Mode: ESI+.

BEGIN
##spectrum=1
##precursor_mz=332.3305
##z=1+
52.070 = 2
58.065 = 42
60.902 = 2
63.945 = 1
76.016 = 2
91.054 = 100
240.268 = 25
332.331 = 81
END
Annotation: Ion formula C23H42N+; adduct and structure open. Confidence 1.00. Retention time: 13.5 min. CE 50.

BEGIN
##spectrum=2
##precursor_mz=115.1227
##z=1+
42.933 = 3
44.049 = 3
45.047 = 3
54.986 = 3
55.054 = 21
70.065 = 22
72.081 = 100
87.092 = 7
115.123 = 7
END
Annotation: Ion C6H15N2+, likely [M+H]+ of C6H14N2; structure open. Confidence 0.74. Retention time: 13.5 min. CE 50.
Chance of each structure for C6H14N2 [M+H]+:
2,4,5-trimethylimidazolidine, CC1NC(C)C(C)N1 0.05
2-methyl-1,3-diazepane, CC1NCCCCN1 0.04
N'-ethenylbutane-1,4-diamine, C=CNCCCCN 0.04
2-(aziridin-1-yl)-2-methylpropan-1-amine, CC(C)(CN)N1CC1 0.03
other 0.84

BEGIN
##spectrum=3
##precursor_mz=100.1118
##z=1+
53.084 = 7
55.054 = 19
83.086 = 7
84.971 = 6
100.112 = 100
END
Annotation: Ion formula C6H14N+; adduct and structure open. Confidence 1.00. Retention time: 13.5 min. CE 50.

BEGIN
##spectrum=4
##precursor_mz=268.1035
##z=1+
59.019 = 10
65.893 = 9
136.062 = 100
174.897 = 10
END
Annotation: Ion formula C10H14N5O4+; adduct and structure open. Confidence 0.99. Retention time: 13.5 min. CE 50.
Chance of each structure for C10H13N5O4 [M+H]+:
2-(hydroxymethyl)-5-(2-imino-1H-purin-9-yl)oxolane-3,4-diol, N=c1nc2c(c[nH]1)ncn2C1OC(CO)C(O)C1O 0.15
Adenosine, Nc1ncnc2c1ncn2C1OC(CO)C(O)C1O 0.06
2-(6-aminopurin-9-yl)oxane-3,4,5-triol, Nc1ncnc2c1ncn2C1OCC(O)C(O)C1O 0.05
other 0.74

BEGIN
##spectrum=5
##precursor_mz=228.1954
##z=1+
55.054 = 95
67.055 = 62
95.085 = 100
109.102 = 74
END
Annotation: Ion formula C13H26NO2+; adduct and structure open. Confidence 0.99. Retention time: 13.5 min. CE 50.

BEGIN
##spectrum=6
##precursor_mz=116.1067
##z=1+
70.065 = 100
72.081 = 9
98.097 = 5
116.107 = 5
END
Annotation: Ion formula C6H14NO+; adduct and structure open. Confidence 1.00. Retention time: 13.5 min. CE 50.

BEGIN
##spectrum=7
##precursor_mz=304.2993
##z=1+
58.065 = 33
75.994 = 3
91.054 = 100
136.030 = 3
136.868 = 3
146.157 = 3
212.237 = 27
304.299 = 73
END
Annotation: Ion formula C21H38N+; adduct and structure open. Confidence 1.00. Retention time: 13.5 min. CE 50.

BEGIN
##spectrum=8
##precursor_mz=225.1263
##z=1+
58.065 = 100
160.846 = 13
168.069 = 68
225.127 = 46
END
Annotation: Ion formula C8H21N2O3S+; adduct and structure open. Confidence 0.95. Retention time: 13.5 min. CE 50.

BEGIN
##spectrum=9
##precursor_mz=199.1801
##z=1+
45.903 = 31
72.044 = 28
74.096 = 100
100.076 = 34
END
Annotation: Ion C11H23N2O+, likely [M+H]+ of C11H22N2O; structure open. Confidence 0.93. Retention time: 13.5 min. CE 50.
Chance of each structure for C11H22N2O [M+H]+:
3-cyclohexyl-1,1-diethylurea, CCN(CC)C(=O)NC1CCCCC1 0.20
other 0.80

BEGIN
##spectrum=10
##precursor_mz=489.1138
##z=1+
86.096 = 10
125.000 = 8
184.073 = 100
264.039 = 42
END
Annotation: Ion formula C14H27N4O11P2+; adduct and structure open. Class: Pyrimidine nucleotides. Confidence 0.96. Retention time: 13.5 min. CE 50.

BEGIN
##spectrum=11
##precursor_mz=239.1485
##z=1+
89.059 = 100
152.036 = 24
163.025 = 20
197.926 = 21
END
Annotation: Ion formula C10H23O6+; adduct and structure open. Confidence 0.96. Retention time: 13.6 min. CE 50.
Chance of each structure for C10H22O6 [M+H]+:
pentaethylene glycol, OCCOCCOCCOCCOCCO 0.47
other 0.53

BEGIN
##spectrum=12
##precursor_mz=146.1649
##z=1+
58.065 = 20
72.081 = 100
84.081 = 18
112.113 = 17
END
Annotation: C7H19N3, seen as [M+H]+; assigned to spermidine, NCCCCNCCCN. Confidence 0.93. Retention time: 13.6 min. CE 50.
Chance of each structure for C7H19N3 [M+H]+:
spermidine, NCCCCNCCCN 0.93
other 0.07

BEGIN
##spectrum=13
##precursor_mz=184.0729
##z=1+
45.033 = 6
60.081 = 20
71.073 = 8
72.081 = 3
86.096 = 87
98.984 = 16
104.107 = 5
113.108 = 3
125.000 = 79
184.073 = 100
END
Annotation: Ion formula C5H15NO4P+; adduct and structure open. May be an in-source fragment. Confidence 1.00. Retention time: 13.6 min. CE 50.

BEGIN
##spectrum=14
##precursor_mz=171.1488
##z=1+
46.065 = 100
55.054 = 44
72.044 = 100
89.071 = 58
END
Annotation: Ion C9H19N2O+, likely [M+H]+ of C9H18N2O; structure open. Confidence 0.99. Retention time: 13.6 min. CE 50.
Chance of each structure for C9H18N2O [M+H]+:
3-Cyclohexyl-1,1-dimethylurea, CN(C)C(=O)NC1CCCCC1 0.31
other 0.69

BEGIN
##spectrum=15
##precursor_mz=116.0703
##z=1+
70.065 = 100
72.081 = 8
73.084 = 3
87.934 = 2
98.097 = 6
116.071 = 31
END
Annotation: Ion formula C5H10NO2+; adduct and structure open. Class: Carboxylic acids and derivatives. May be an in-source fragment. Confidence 1.00. Retention time: 13.6 min. CE 50.

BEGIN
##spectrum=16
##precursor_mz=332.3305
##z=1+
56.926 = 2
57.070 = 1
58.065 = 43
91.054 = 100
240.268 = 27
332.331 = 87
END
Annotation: Ion formula C23H42N+; adduct and structure open. Confidence 1.00. Retention time: 13.6 min. CE 50.

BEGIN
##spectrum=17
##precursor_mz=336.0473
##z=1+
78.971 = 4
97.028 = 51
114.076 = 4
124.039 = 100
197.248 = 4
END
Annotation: C11H14NO9P, seen as [M+H]+; assigned to nicotinate mononucleotide, O=C([O-])c1ccc[n+](C2OC(COP(=O)(O)O)C(O)C2O)c1. Confidence 0.92. Retention time: 13.6 min. CE 50.
Chance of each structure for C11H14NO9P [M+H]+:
nicotinate mononucleotide, O=C([O-])c1ccc[n+](C2OC(COP(=O)(O)O)C(O)C2O)c1 0.92
other 0.08

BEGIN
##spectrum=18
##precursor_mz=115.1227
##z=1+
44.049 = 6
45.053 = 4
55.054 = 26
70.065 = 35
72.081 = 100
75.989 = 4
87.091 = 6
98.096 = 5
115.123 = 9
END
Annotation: Ion C6H15N2+, likely [M+H]+ of C6H14N2; structure open. Confidence 0.74. Retention time: 13.6 min. CE 50.
Chance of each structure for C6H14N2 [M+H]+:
2,4,5-trimethylimidazolidine, CC1NC(C)C(C)N1 0.05
2-methyl-1,3-diazepane, CC1NCCCCN1 0.04
N'-ethenylbutane-1,4-diamine, C=CNCCCCN 0.04
2-(aziridin-1-yl)-2-methylpropan-1-amine, CC(C)(CN)N1CC1 0.03
other 0.84

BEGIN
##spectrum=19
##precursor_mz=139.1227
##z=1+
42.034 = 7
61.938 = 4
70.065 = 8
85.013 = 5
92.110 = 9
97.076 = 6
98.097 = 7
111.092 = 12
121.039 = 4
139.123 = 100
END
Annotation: Ion formula C8H15N2+; adduct and structure open. Confidence 1.00. Retention time: 13.6 min. CE 50.

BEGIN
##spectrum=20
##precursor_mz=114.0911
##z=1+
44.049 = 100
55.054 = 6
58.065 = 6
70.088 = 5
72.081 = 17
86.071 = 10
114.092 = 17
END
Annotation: Ion formula C6H12NO+; adduct and structure open. Confidence 0.97. Retention time: 13.6 min. CE 50.

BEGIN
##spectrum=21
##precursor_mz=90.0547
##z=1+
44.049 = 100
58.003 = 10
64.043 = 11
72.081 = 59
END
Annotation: Ion C3H8NO2+, likely [M+H]+ of C3H7NO2; structure open. Confidence 0.96. Retention time: 13.6 min. CE 50.
Chance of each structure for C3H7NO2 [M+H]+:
Alanine, CC(N)C(=O)O 0.21
Sarcosine, CNCC(=O)O 0.10
other 0.69

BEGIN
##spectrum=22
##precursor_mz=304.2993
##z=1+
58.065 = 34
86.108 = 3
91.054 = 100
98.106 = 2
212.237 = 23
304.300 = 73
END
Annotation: Ion formula C21H38N+; adduct and structure open. Confidence 1.00. Retention time: 13.6 min. CE 50.

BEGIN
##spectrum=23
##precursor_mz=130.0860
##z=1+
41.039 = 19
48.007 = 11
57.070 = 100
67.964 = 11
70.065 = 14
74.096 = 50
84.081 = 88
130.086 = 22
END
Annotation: Ion C6H12NO2+, likely [M+H]+ of C6H11NO2; structure open. Confidence 0.96. Retention time: 13.6 min. CE 50.
Chance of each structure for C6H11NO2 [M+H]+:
Pipecolic acid, O=C(O)C1CCCCN1 0.21
2-imino-4-methylpentanoic acid, CC(C)CC(=N)C(=O)O 0.03
other 0.76

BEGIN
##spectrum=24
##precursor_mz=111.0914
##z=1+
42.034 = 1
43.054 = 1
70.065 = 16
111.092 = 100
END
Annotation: Ion formula C6H11N2+; adduct and structure open. Confidence 0.99. Retention time: 13.6 min. CE 50.

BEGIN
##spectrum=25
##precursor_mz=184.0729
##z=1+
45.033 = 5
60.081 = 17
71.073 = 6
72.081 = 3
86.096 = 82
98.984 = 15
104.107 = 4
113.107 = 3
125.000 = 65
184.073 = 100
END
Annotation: Ion formula C5H15NO4P+; adduct and structure open. May be an in-source fragment. Confidence 1.00. Retention time: 13.6 min. CE 50.

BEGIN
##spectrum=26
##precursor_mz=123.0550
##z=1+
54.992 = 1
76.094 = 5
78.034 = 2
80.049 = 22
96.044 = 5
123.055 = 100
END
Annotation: Ion C6H7N2O+, likely [M+H]+ of C6H6N2O; structure open. Confidence 0.93. Retention time: 13.6 min. CE 50.
Chance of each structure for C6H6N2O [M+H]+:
Nicotinamide, NC(=O)c1cccnc1 0.49
Isonicotinamide, NC(=O)c1ccncc1 0.14
other 0.37

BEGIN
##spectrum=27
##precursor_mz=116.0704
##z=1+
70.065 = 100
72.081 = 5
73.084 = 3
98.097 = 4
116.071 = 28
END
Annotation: Ion formula C5H10NO2+; adduct and structure open. May be an in-source fragment. Confidence 1.00. Retention time: 13.7 min. CE 50.

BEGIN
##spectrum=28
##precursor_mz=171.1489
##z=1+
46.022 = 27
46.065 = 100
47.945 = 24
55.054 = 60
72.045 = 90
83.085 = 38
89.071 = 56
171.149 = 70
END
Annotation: C9H18N2O, seen as [M+H]+; assigned to 3-Cyclohexyl-1,1-dimethylurea, CN(C)C(=O)NC1CCCCC1. Class: Organic carbonic acids and derivatives. Confidence 0.92. Retention time: 13.7 min. CE 50.
Chance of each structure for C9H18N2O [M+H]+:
3-Cyclohexyl-1,1-dimethylurea, CN(C)C(=O)NC1CCCCC1 0.92
other 0.08

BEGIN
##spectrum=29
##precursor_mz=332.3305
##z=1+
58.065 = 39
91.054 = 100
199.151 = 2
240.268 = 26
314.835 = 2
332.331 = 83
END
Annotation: Ion formula C23H42N+; adduct and structure open. Confidence 1.00. Retention time: 13.7 min. CE 50.

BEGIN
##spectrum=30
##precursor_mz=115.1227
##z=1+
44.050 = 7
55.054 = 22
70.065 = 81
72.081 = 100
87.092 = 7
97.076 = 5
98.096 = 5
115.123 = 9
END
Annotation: Ion C6H15N2+, likely [M+H]+ of C6H14N2; structure open. Confidence 0.93. Retention time: 13.7 min. CE 50.

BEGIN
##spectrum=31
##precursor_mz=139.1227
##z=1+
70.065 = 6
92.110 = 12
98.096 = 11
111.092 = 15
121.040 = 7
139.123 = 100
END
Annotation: Ion formula C8H15N2+; adduct and structure open. Confidence 0.99. Retention time: 13.7 min. CE 50.

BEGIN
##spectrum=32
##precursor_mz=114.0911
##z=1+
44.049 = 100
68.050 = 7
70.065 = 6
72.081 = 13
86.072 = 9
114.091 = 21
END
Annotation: Ion formula C6H12NO+; adduct and structure open. Confidence 0.97. Retention time: 13.7 min. CE 50.

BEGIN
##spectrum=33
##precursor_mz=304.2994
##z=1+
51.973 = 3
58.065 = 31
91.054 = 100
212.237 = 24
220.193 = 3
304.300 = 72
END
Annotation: Ion formula C21H38N+; adduct and structure open. Confidence 1.00. Retention time: 13.7 min. CE 50.

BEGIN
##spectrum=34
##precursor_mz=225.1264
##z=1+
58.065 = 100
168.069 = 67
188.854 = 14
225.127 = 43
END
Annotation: Ion formula C8H21N2O3S+; adduct and structure open. Confidence 0.93. Retention time: 13.7 min. CE 50.

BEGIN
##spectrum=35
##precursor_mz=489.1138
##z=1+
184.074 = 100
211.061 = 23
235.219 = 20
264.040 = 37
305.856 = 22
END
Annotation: Ion formula C14H27N4O11P2+; adduct and structure open. Confidence 0.96. Retention time: 13.7 min. CE 50.

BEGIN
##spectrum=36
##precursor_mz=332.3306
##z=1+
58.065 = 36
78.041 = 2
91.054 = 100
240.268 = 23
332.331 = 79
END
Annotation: Benzyl-dimethyl-tetradecylammonium, CCCCCCCCCCCCCC[N+](C)(C)Cc1ccccc1 or a close isomer (C23H42N, [M]+). Confidence 0.97. Retention time: 13.7 min. CE 50.
Chance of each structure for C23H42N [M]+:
Benzyl-dimethyl-tetradecylammonium, CCCCCCCCCCCCCC[N+](C)(C)Cc1ccccc1 0.97
other 0.03

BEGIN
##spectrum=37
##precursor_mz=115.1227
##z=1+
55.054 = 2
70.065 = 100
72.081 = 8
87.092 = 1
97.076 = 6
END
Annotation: Ion C6H15N2+, likely [M+H]+ of C6H14N2; structure open. Confidence 0.96. Retention time: 13.7 min. CE 50.

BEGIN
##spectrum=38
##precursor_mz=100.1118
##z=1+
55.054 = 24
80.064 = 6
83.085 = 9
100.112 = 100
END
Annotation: Ion formula C6H14N+; adduct and structure open. Confidence 1.00. Retention time: 13.7 min. CE 50.

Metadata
Mass spectrometer: Thermo Orbitrap Exploris 240
Run type: pooled QC
This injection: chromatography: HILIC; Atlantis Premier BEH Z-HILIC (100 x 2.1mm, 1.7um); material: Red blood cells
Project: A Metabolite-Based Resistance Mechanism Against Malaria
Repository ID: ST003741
